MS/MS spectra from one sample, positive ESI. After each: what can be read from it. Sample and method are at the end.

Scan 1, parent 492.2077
trace (below 10%): m/z 69.0342 [C4H5O+] 127.0391 [C6H7O3+] 145.0498 [C6H9O4+] 342.1540 [C16H24NO7+ (C5H10O5 lost)] 492.2082 [C21H34NO12+ (precursor)]
minor (10-30%): m/z 57.0343 [C3H5O+] 62.0609 [C2H8NO+] 73.0292 [C3H5O2+] 85.0290 [C4H5O2+] 97.0290 [C5H5O2+] 115.0393 [C5H7O3+] 121.0650 [C8H9O+] 162.0915 [C10H12NO+] 163.0750 [C10H11O2+] 180.1019 [C10H14NO2+] 198.1126 [C10H16NO3+]
major (30-70%): m/z 137.0598 [C8H9O2+]
dominant (above 70% of base peak): m/z 60.0452 [C2H6NO+]
Identity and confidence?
Likely formula C21H33NO12 ([M+H]+, ion C21H34NO12+). Estimated probability 0.97. Collision energy 27.5.

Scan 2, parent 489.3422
minor (10-30%): m/z 69.0707 [C5H9+] 85.0290 [C4H5O2+] 85.0654 99.0809 [C6H11O+] 121.1014 [C9H13+] 135.1169 [C10H15+] 163.1481 [C12H19+] 273.2576 309.2785
major (30-70%): m/z 67.0550 [C5H7+] 93.0704 [C7H9+] 107.0859 [C8H11+] 109.1015 [C8H13+] 123.1170 [C9H15+] 149.1325 [C11H17+] 291.2682
dominant (above 70% of base peak): m/z 81.0705 [C6H9+] 95.0860 [C7H11+]
What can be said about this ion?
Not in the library, but it fragments like a known compound (C=C1C(OC2OC(CO)C(O)C(O)C2O)CC2C(C)(C)C(O)CCC2(C)C1CCC(C)=CCO) offset by +4.0313 = +H4. Likely C26H48O8, observed as [M+H]+. The formula is firmer than the structure. Collision energy 27.5.

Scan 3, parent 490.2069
trace (below 10%): m/z 85.0290 [C4H5O2+] 205.0649 [C15H9O+] 207.0805 [C15H11O+] 209.0959 [C15H13O+] 221.0592 236.0831 247.0750 253.0860 267.0651 [C16H11O4+]
minor (10-30%): m/z 191.0855 [C15H11+] 219.0803 [C16H11O+] 222.0675 [C15H10O2+•] 237.0909 [C16H13O2+] 282.0885 [C17H14O4+•] 490.2071 [C25H32NO9+ (precursor)]
major (30-70%): m/z 265.0858 [C17H13O3+]
dominant (above 70% of base peak): m/z 297.1120 [C18H17O4+ (C7H15NO5 lost)] 328.1541 [C19H22NO4+ (C6H10O5 lost)]
Identity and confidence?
Likely formula C25H31NO9 ([M+H]+, ion C25H32NO9+). Estimated probability 0.92. Collision energy 27.5.

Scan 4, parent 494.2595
trace (below 10%): m/z 57.0343 [C3H5O+]
minor (10-30%): m/z 69.0342 [C4H5O+] 73.0291 [C3H5O2+] 93.0704 [C7H9+] 95.0861 [C7H11+] 97.0288 [C5H5O2+] 107.0860 [C8H11+] 115.0393 [C5H7O3+] 127.0391 [C6H7O3+] 145.0494 [C6H9O4+] 163.0602 [C6H11O5+] 332.0845
major (30-70%): m/z 85.0291 [C4H5O2+] 133.0497 [C5H9O4+] 135.1169 [C10H15+] 137.1325 [C10H17+]
dominant (above 70% of base peak): m/z 81.0705 [C6H9+] 179.0551 [C6H11O6+]
Identity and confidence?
Likely formula C22H36O11 ([M+NH4]+, ion C22H40NO11+). Estimated probability 0.98. Collision energy 27.5.

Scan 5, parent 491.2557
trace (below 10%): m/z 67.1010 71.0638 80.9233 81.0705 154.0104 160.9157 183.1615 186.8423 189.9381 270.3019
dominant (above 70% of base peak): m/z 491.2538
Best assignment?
No confident match or formula. Collision energy 27.5.

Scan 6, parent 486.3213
trace (below 10%): m/z 67.0549 [C5H7+] 79.0551 [C6H7+] 93.0704 109.1015 [C8H13+] 123.1168 [C9H15+] 133.1016 147.0439 [C9H7O2+] 201.0548 433.2745
minor (10-30%): m/z 95.0861 [C7H11+] 107.0860 [C8H11+] 151.1115 [C10H15O+] 297.1486 [C19H21O3+ (C10H23NO2 lost)] 315.1590 [C19H23O4+ (C10H21NO lost)]
major (30-70%): m/z 137.1325 [C10H17+]
dominant (above 70% of base peak): m/z 81.0705 [C6H9+]
What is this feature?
Ion formula C29H44NO5+; adduct and structure open. Estimated probability 0.99. Collision energy 27.5.

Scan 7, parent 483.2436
trace (below 10%): m/z 57.0343 69.0343 [C4H5O+] 69.0706 [C5H9+] 73.0292 [C3H5O2+] 79.0549 91.0548 [C7H7+] 95.0860 [C7H11+] 107.0858 [C8H11+] 115.0393 [C5H7O3+] 127.0394 145.0493 [C6H9O4+]
minor (10-30%): m/z 71.0499 [C4H7O+] 81.0706 [C6H9+] 85.0290 [C4H5O2+] 93.0705 [C7H9+] 97.0288 [C5H5O2+] 135.1169 [C10H15+]
dominant (above 70% of base peak): m/z 153.1274 [C10H17O+]
Identity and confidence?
Ion formula C21H39O12+; adduct and structure open. Estimated probability 1.00. Collision energy 27.5.

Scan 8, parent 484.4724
trace (below 10%): m/z 67.0550 [C5H7+] 69.0707 [C5H9+] 70.0659 [C4H8N+] 71.0862 [C5H11+] 81.0704 [C6H9+] 83.0861 [C6H11+] 85.1018 [C6H13+] 95.0861 [C7H11+] 109.1014 [C8H13+] 246.2430 [C14H32NO2+] 255.2323 [C16H31O2+] 256.2649
minor (10-30%): m/z 57.0707 [C4H9+] 88.0763 [C4H10NO+] 102.0918 [C5H12NO+]
major (30-70%): m/z 228.2321 [C14H30NO+] 283.2632 [C18H35O2+]
dominant (above 70% of base peak): m/z 484.4723 [C30H62NO3+ (precursor)]
Which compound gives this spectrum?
Tentative composition C30H62NO3+. Estimated probability 0.75. Collision energy 27.5.

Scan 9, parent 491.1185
trace (below 10%): m/z 53.0394 69.0342 85.0290 97.0289 109.0288 [C6H5O2+] 121.0287 127.0392 [C6H7O3+] 147.0439 153.0181 187.0601 [C8H11O5+]
minor (10-30%): m/z 81.0341
dominant (above 70% of base peak): m/z 287.0548 [C15H11O6+]
Annotation?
Level 3: C23H22O12 | [M+H]+ | kaempferol-O-acetylhexoside or isomer | CC(=O)OCC1OC(Oc2c(-c3ccc(O)cc3)oc3cc(O)cc(O)c3c2=O)C(O)C(O)C1O. Compound class: Phenylpropanoids and polyketides / Flavonoids. Collision energy 27.5.

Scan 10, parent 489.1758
trace (below 10%): m/z 91.0548 [C7H7+] 107.0495 [C7H7O+] 115.0545 [C9H7+] 117.0702 [C9H9+] 123.0444 [C7H7O2+] 148.0518 220.0735
minor (10-30%): m/z 145.0648 [C10H9O+] 151.0753 [C9H11O2+] 165.0548 [C9H9O3+] 173.0598 [C11H9O2+] 191.0701 [C11H11O3+] 239.0917 [C12H15O5+] 416.1465 [C22H24O8+•] 459.1656 [C24H27O9+ (CH2O lost)]
major (30-70%): m/z 181.0495 [C9H9O4+]
dominant (above 70% of base peak): m/z 167.0704 [C9H11O3+] 489.1756 [C25H29O10+ (precursor)]
Which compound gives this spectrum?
Ion formula C25H29O10+; adduct and structure open. Estimated probability 0.94. Collision energy 27.5.

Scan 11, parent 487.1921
trace (below 10%): m/z 57.0342 71.0499 [C4H7O+] 85.0290 99.0445 [C5H7O2+] 118.0650 135.0446 145.0284 145.0762 [C9H9N2+] 147.0918 [C9H11N2+] 173.0708 [C10H9N2O+] 175.0868 [C10H11N2O+] 289.1167
minor (10-30%): m/z 69.0342 [C4H5O+] 81.0342 [C5H5O+] 307.1286 [C15H19N2O5+ (C6H12O6 lost)]
major (30-70%): m/z 163.0390 [C9H7O3+]
dominant (above 70% of base peak): m/z 191.0815 [C10H11N2O2+] 325.1392 [C15H21N2O6+ (C6H10O5 lost)]
What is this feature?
Ion formula C21H31N2O11+; adduct and structure open. Estimated probability 0.94. Collision energy 27.5.

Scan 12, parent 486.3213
trace (below 10%): m/z 67.0551 [C5H7+] 79.0549 [C6H7+] 93.0703 109.1015 [C8H13+] 123.1170 [C9H15+] 133.1013 147.0439 [C9H7O2+] 165.0546 201.0549 314.2780 433.2729
minor (10-30%): m/z 95.0860 [C7H11+] 107.0858 [C8H11+] 151.1120 [C10H15O+] 297.1482 [C19H21O3+ (C10H23NO2 lost)] 315.1592 [C19H23O4+ (C10H21NO lost)]
dominant (above 70% of base peak): m/z 81.0705 [C6H9+] 137.1325 [C10H17+]
What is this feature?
Ion formula C29H44NO5+; adduct and structure open. Estimated probability 0.99. Collision energy 27.5.

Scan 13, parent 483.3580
minor (10-30%): m/z 79.0549 [C6H7+] 121.1014 [C9H13+] 123.1169 [C9H15+] 161.1326 [C12H17+] 234.1854 [C15H24NO+]
major (30-70%): m/z 67.0550 [C5H7+] 81.0705 [C6H9+] 91.0548 [C7H7+] 93.0704 [C7H9+] 95.0860 [C7H11+] 107.0859 [C8H11+] 109.1015 [C8H13+] 119.0857 [C9H11+] 133.1012 [C10H13+] 483.3579 [C30H47N2O3+ (precursor)]
dominant (above 70% of base peak): m/z 105.0703 [C8H9+] 147.1168 [C11H15+] 203.1795 [C15H23+]
Annotation?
Ion formula C30H47N2O3+; adduct and structure open. Estimated probability 0.94. Collision energy 27.5.

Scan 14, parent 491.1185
trace (below 10%): m/z 53.0394 69.0343 85.0290 97.0288 99.0445 109.0288 [C6H5O2+] 121.0288 127.0391 [C6H7O3+] 153.0183 187.0601 [C8H11O5+]
minor (10-30%): m/z 81.0342
dominant (above 70% of base peak): m/z 287.0549 [C15H11O6+]
Best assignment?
Formula C23H22O12, ion [M+H]+. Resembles kaempferol-O-acetylhexoside (CC(=O)OCC1OC(Oc2c(-c3ccc(O)cc3)oc3cc(O)cc(O)c3c2=O)C(O)C(O)C1O) but not peak for peak; possibly an isomer. Belongs to Flavonoids. Collision energy 27.5.

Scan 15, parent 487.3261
minor (10-30%): m/z 133.1013 [C10H13+] 147.1169 [C11H15+] 325.2725
major (30-70%): m/z 67.0550 [C5H7+] 69.0707 [C5H9+] 85.0290 [C4H5O2+] 93.0705 [C7H9+] 105.0703 [C8H9+] 107.0860 [C8H11+] 109.1015 [C8H13+] 119.0858 [C9H11+] 121.1015 [C9H13+] 135.1169 [C10H15+] 149.1324 [C11H17+] 163.0392 [C9H7O3+] 289.2522 [C20H33O+ (C6H14O7 lost)]
dominant (above 70% of base peak): m/z 81.0706 [C6H9+] 95.0861 [C7H11+]
Annotation?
Tentative composition C26H47O8+. Estimated probability 0.63. Collision energy 27.5.

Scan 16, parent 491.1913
trace (below 10%): m/z 103.0547 [C8H7+] 107.0495 [C7H7O+] 115.0545 [C9H7+] 117.0701 [C9H9+] 123.0443 [C7H7O2+] 131.0494 [C9H7O+] 163.0753 [C10H11O2+] 205.0862 233.0807 [C13H13O4+] 387.1439 [C21H23O7+ (C4H8O3 lost)] 417.1539 [C22H25O8+ (C3H6O2 lost)]
minor (10-30%): m/z 145.0648 [C10H9O+] 173.0597 [C11H9O2+] 191.0702 [C11H11O3+] 461.1807 [C24H29O9+ (CH2O lost)]
major (30-70%): m/z 181.0495 [C9H9O4+] 491.1913 [C25H31O10+ (precursor)]
dominant (above 70% of base peak): m/z 167.0703 [C9H11O3+]
Identity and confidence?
Ion formula C25H31O10+; adduct and structure open. Estimated probability 0.96. Collision energy 27.5.

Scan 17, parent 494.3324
trace (below 10%): m/z 67.0551 [C5H7+] 69.0343 [C4H5O+] 79.0549 [C6H7+] 81.0706 [C6H9+] 93.0704 [C7H9+] 95.0861 [C7H11+] 97.0290 [C5H5O2+] 127.0391 [C6H7O3+] 135.1169 [C10H15+] 278.2478 296.2587 [C18H34NO2+ (C6H14O7 lost)]
minor (10-30%): m/z 85.0291 [C4H5O2+] 99.0446 [C5H7O2+] 211.1693 [C13H23O2+] 314.2692 [C18H36NO3+ (C6H12O6 lost)]
dominant (above 70% of base peak): m/z 60.0453 [C2H6NO+] 332.2794 [C18H38NO4+ (C6H10O5 lost)] 494.3325 [C24H48NO9+ (precursor)]
Identity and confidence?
Likely formula C24H47NO9 ([M+H]+, ion C24H48NO9+). Likely class: Fatty Acyls. Estimated probability 0.97. Collision energy 27.5.

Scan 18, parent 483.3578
minor (10-30%): m/z 79.0548 [C6H7+] 121.1016 [C9H13+] 123.1170 [C9H15+] 234.1847 [C15H24NO+] 281.1858 [C15H25N2O3+]
major (30-70%): m/z 67.0550 [C5H7+] 91.0547 [C7H7+] 93.0705 [C7H9+] 95.0860 [C7H11+] 107.0860 [C8H11+] 109.1015 [C8H13+] 119.0856 [C9H11+] 133.1012 [C10H13+] 203.1797 [C15H23+] 483.3577 [C30H47N2O3+ (precursor)]
dominant (above 70% of base peak): m/z 81.0705 [C6H9+] 105.0703 [C8H9+] 147.1168 [C11H15+]
What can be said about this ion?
Ion formula C30H47N2O3+; adduct and structure open. Estimated probability 0.94. Collision energy 27.5.

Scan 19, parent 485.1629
trace (below 10%): m/z 158.9736 234.9903 317.0847 [C11H18NaO9+ (C9H12O3 lost)] 321.0944 353.0318 454.1378
major (30-70%): m/z 453.1368 [C19H26NaO11+ (CH4O lost)]
dominant (above 70% of base peak): m/z 485.1631 [C20H30NaO12+ (precursor)]
Which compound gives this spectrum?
Likely formula C20H30O12 ([M+Na]+, ion C20H30NaO12+). Estimated probability 0.96. Collision energy 27.5.

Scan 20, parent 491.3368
trace (below 10%): m/z 67.0550 81.0705 [C6H9+] 95.0860 109.1014 [C8H13+] 119.0857 123.1170 [C9H15+] 201.1123
minor (10-30%): m/z 137.0961 [C9H13O+]
dominant (above 70% of base peak): m/z 165.0910 [C10H13O2+]
Annotation?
Tentative composition C29H47O6+. Likely class: Prenol lipids. Estimated probability 0.83. Collision energy 27.5.

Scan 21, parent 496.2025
minor (10-30%): m/z 57.0343 [C3H5O+] 71.0499 [C4H7O+] 81.0342 [C5H5O+] 91.0548 [C7H7+] 107.0496 [C7H7O+] 119.0496 [C8H7O+] 127.0391 [C6H7O3+] 129.0546 [C6H9O3+] 145.0495 [C6H9O4+] 151.0756 [C9H11O2+] 152.0703 [C8H10NO2+] 295.1023 [C11H19O9+]
major (30-70%): m/z 69.0343 [C4H5O+] 73.0291 [C3H5O2+] 97.0288 [C5H5O2+] 115.0393 [C5H7O3+] 137.0596 [C8H9O2+]
dominant (above 70% of base peak): m/z 85.0290 [C4H5O2+]
Annotation?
Likely formula C20H30O13 ([M+NH4]+, ion C20H34NO13+). Estimated probability 0.99. Collision energy 27.5.

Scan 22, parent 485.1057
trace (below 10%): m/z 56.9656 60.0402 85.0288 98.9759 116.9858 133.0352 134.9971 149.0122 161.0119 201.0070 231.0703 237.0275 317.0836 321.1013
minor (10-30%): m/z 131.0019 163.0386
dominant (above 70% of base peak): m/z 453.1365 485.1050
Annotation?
Unknown. Collision energy 27.5.

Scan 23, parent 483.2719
trace (below 10%): m/z 57.0344 [C3H5O+] 57.0708 [C4H9+] 67.0550 71.0862 [C5H11+] 81.0706 [C6H9+] 93.0703 95.0860 98.9846 [H4O4P+] 111.1171 121.1014 135.1169 155.0103 [C3H8O5P+] 447.2501
minor (10-30%): m/z 55.0551 [C4H7+] 69.0707 [C5H9+] 83.0861 [C6H11+] 97.1017 [C7H13+]
dominant (above 70% of base peak): m/z 311.2580 [C19H35O3+ (C3H9O6P lost)]
What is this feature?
Likely formula C22H43O9P ([M+H]+, ion C22H44O9P+). Likely class: Glycerophospholipids. Estimated probability 0.98. Collision energy 27.5.

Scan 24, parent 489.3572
trace (below 10%): m/z 131.0856 [C10H11+] 397.3107 [C27H41O2+ (C3H8O3 lost)]
minor (10-30%): m/z 55.0551 [C4H7+] 69.0706 [C5H9+] 79.0549 [C6H7+] 91.0548 [C7H7+] 93.0704 [C7H9+] 95.0860 [C7H11+] 105.0702 [C8H9+] 107.0859 [C8H11+] 119.0858 [C9H11+] 121.1015 [C9H13+] 133.1011 [C10H13+] 145.1013 [C11H13+]
major (30-70%): m/z 67.0550 [C5H7+] 81.0705 [C6H9+] 109.1015 [C8H13+]
dominant (above 70% of base peak): m/z 489.3582 [C30H49O5+ (precursor)]
Identity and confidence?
Ion formula C30H49O5+; adduct and structure open. Estimated probability 1.00. Collision energy 27.5.

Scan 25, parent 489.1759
trace (below 10%): m/z 91.0546 [C7H7+] 115.0543 [C9H7+] 123.0445 [C7H7O2+] 148.0520 191.0702 [C11H11O3+] 205.0856 [C12H13O3+] 220.0731 239.0912 [C12H15O5+]
minor (10-30%): m/z 107.0495 [C7H7O+] 145.0648 [C10H9O+] 151.0755 [C9H11O2+] 165.0549 [C9H9O3+] 173.0599 [C11H9O2+] 416.1469 [C22H24O8+•] 459.1656 [C24H27O9+ (CH2O lost)]
major (30-70%): m/z 181.0494 [C9H9O4+]
dominant (above 70% of base peak): m/z 167.0703 [C9H11O3+] 489.1756 [C25H29O10+ (precursor)]
Identity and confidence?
Ion formula C25H29O10+; adduct and structure open. Estimated probability 0.94. Collision energy 27.5.

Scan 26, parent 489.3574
minor (10-30%): m/z 55.0551 [C4H7+] 79.0549 [C6H7+] 81.0706 [C6H9+] 91.0548 [C7H7+] 93.0704 [C7H9+] 95.0861 [C7H11+] 105.0703 [C8H9+] 107.0860 [C8H11+] 109.1015 [C8H13+] 119.0858 [C9H11+] 121.1015 [C9H13+] 131.0857 [C10H11+] 133.1012 [C10H13+] 145.1011 [C11H13+] 397.3095 [C27H41O2+ (C3H8O3 lost)] 471.3475 [C30H47O4+ (H2O lost)]
major (30-70%): m/z 67.0550 [C5H7+]
dominant (above 70% of base peak): m/z 489.3579 [C30H49O5+ (precursor)]
Annotation?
Ion formula C30H49O5+; adduct and structure open. Estimated probability 1.00. Collision energy 27.5.

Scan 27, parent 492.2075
minor (10-30%): m/z 57.0344 [C3H5O+] 115.0392 [C5H7O3+] 121.0652 [C8H9O+] 145.0496 [C6H9O4+] 162.0910 [C10H12NO+] 192.1017 [C11H14NO2+] 360.1648 [C16H26NO8+ (C5H8O4 lost)]
major (30-70%): m/z 60.0452 [C2H6NO+] 69.0342 [C4H5O+] 73.0291 [C3H5O2+] 85.0290 [C4H5O2+] 97.0289 [C5H5O2+] 103.0545 [C8H7+] 137.0597 [C8H9O2+] 198.1124 [C10H16NO3+]
dominant (above 70% of base peak): m/z 131.0492 [C9H7O+] 163.0753 [C10H11O2+] 180.1019 [C10H14NO2+]
Which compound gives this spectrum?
Likely formula C21H33NO12 ([M+H]+, ion C21H34NO12+). Estimated probability 0.96. Collision energy 27.5.

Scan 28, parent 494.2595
trace (below 10%): m/z 57.0343 [C3H5O+] 151.0387 [C8H7O3+]
minor (10-30%): m/z 69.0343 [C4H5O+] 73.0291 [C3H5O2+] 93.0704 [C7H9+] 95.0861 [C7H11+] 97.0289 [C5H5O2+] 107.0859 [C8H11+] 115.0393 [C5H7O3+] 127.0391 [C6H7O3+] 145.0494 [C6H9O4+] 163.0602 [C6H11O5+]
major (30-70%): m/z 85.0290 [C4H5O2+] 133.0496 [C5H9O4+] 135.1168 [C10H15+] 137.1325 [C10H17+]
dominant (above 70% of base peak): m/z 81.0705 [C6H9+] 179.0550 [C6H11O6+]
What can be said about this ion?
Likely formula C22H36O11 ([M+NH4]+, ion C22H40NO11+). Estimated probability 0.98. Collision energy 27.5.

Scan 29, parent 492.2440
trace (below 10%): m/z 69.0343 [C4H5O+] 81.0342 [C5H5O+] 87.0083 [C3H3O3+] 95.0860 [C7H11+] 97.0289 [C5H5O2+] 105.0703 [C8H9+] 109.0288 [C6H5O2+] 131.0854 [C10H11+] 145.0496 [C6H9O4+] 147.0443 [C9H7O2+] 209.1536 [C13H21O2+] 231.0499 [C9H11O7+]
minor (10-30%): m/z 85.0291 [C4H5O2+] 105.0186 [C3H5O4+] 127.0392 [C6H7O3+] 191.1431 [C13H19O+]
major (30-70%): m/z 173.1326 [C13H17+]
dominant (above 70% of base peak): m/z 133.1013 [C10H13+]
What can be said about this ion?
Likely formula C22H34O11 ([M+NH4]+, ion C22H38NO11+). Estimated probability 0.94. Collision energy 27.5.

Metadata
Study organism: Michelia maudiae
Mass spectrometer: Q Exactive
Dataset: Reference metabolome of Michelia maudiae, several tissues, redundant spectra removed
